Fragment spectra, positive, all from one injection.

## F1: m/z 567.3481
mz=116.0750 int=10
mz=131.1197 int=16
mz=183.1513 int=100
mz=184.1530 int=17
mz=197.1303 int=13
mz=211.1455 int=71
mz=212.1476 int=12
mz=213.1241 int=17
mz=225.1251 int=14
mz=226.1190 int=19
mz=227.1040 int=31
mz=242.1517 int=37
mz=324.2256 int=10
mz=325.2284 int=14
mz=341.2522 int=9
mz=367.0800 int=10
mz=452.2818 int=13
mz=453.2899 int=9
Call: Likely formula C27H46N6O7 ([M+H]+, ion C27H47N6O7+). Likely class: Polypeptides. Retention time: 180 s.
Peak formulas, by exact mass: 183.1513 = C10H19N2O+; 197.1303 = C10H17N2O2+; 211.1455 = C11H19N2O2+; 213.1241 = C10H17N2O3+; 225.1251 = C11H17N2O3+; 226.1190 = C10H16N3O3+; 242.1517 = C11H20N3O3+; 324.2256 = C12H30N5O5+; 325.2284 = C21H29N2O+; 341.2522 = C12H33N6O5+

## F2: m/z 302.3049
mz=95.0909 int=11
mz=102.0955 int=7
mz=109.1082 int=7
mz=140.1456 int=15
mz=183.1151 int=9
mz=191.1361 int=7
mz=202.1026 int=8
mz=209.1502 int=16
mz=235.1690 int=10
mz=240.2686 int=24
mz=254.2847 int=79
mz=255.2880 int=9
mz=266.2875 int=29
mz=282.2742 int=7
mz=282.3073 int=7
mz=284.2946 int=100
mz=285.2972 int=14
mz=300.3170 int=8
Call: Likely formula C18H39NO2 ([M+H]+, ion C18H40NO2+). Retention time: 352 s.
Peak formulas, by exact mass: 240.2686 = C16H34N+ loss of C2H6O2; 254.2847 = C17H36N+ loss of CH4O2; 284.2946 = C18H38NO+ loss of H2O

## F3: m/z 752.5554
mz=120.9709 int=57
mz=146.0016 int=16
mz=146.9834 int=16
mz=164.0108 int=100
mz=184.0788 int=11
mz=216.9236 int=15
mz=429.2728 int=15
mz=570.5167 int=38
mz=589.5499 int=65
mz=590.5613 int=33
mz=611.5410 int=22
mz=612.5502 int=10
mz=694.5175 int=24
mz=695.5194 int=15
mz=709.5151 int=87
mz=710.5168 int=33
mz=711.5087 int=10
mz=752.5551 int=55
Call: Composition C41H80NNaO7P+; not identified further. Likely class: Glycerophospholipids. Retention time: 736 s.
Peak formulas, by exact mass: 146.0016 = C4H5NO3P+; 146.9834 = C2H5NaO4P+; 611.5410 = C39H72NaO3+; 709.5151 = C39H75NaO7P+ loss of C2H5N; 752.5551 = C41H80NNaO7P+ precursor

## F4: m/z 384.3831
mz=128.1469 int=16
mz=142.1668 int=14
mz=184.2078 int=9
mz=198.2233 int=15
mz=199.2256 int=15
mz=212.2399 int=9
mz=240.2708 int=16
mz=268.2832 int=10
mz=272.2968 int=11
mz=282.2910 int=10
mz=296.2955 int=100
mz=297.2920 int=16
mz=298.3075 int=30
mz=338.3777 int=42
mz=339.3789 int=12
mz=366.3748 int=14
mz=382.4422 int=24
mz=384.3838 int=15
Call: Composition C24H50NO2+; not identified further. Retention time: 542 s.
Peak formulas, by exact mass: 184.2078 = C12H26N+; 198.2233 = C13H28N+; 240.2708 = C16H34N+; 272.2968 = C17H38NO+; 296.2955 = C19H38NO+ loss of C5H12O; 338.3777 = C23H48N+ loss of CH2O2; 366.3748 = C24H48NO+ loss of H2O

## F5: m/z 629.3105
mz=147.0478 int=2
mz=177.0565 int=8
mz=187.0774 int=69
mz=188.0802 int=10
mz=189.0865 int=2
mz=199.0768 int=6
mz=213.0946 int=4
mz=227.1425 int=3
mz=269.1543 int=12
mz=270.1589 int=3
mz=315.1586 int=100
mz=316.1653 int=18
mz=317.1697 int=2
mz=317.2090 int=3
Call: Composition C38H45O8+; not identified further. Likely class: Prenol lipids. Retention time: 280 s.
Peak formulas, by exact mass: 177.0565 = C10H9O3+; 187.0774 = C12H11O2+; 199.0768 = C13H11O2+; 269.1543 = C18H21O2+; 315.1586 = C19H23O4+

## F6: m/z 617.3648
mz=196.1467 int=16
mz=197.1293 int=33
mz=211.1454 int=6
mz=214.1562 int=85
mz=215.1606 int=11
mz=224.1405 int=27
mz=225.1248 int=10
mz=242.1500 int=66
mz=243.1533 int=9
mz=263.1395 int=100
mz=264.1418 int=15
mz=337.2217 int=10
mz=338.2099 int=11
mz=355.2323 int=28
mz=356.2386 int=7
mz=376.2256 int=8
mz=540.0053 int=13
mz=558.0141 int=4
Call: Likely formula C31H48N6O7 ([M+H]+, ion C31H49N6O7+). Likely class: Polypeptides. Retention time: 229 s.
Peak formulas, by exact mass: 197.1293 = C10H17N2O2+; 211.1454 = C11H19N2O2+; 214.1562 = C10H20N3O2+; 224.1405 = C11H18N3O2+; 225.1248 = C11H17N2O3+; 263.1395 = C14H19N2O3+; 338.2099 = C17H28N3O4+; 355.2323 = C12H31N6O6+; 376.2256 = C20H30N3O4+

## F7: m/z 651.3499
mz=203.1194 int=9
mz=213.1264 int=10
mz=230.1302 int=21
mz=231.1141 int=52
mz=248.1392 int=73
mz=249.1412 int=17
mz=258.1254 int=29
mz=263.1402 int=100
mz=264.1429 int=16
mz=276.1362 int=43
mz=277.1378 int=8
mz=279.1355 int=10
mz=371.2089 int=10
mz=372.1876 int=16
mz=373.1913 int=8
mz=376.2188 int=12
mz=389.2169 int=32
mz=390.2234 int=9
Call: Likely formula C34H46N6O7 ([M+H]+, ion C34H47N6O7+). Likely class: Polypeptides. Retention time: 233 s.
Peak formulas, by exact mass: 203.1194 = C12H15N2O+; 230.1302 = C13H16N3O+; 231.1141 = C13H15N2O2+; 258.1254 = C14H16N3O2+; 263.1402 = C14H19N2O3+; 276.1362 = C14H18N3O3+; 372.1876 = C15H26N5O6+; 376.2188 = C15H30N5O6+; 389.2169 = C15H29N6O6+; 390.2234 = C17H32N3O7+

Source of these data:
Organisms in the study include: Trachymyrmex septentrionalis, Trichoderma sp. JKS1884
Instrument: maXis
Sample metadata: extract: dichloromethane:methanol 2:1; time: day 4; material: fungus garden; treatment: PBS control
Title: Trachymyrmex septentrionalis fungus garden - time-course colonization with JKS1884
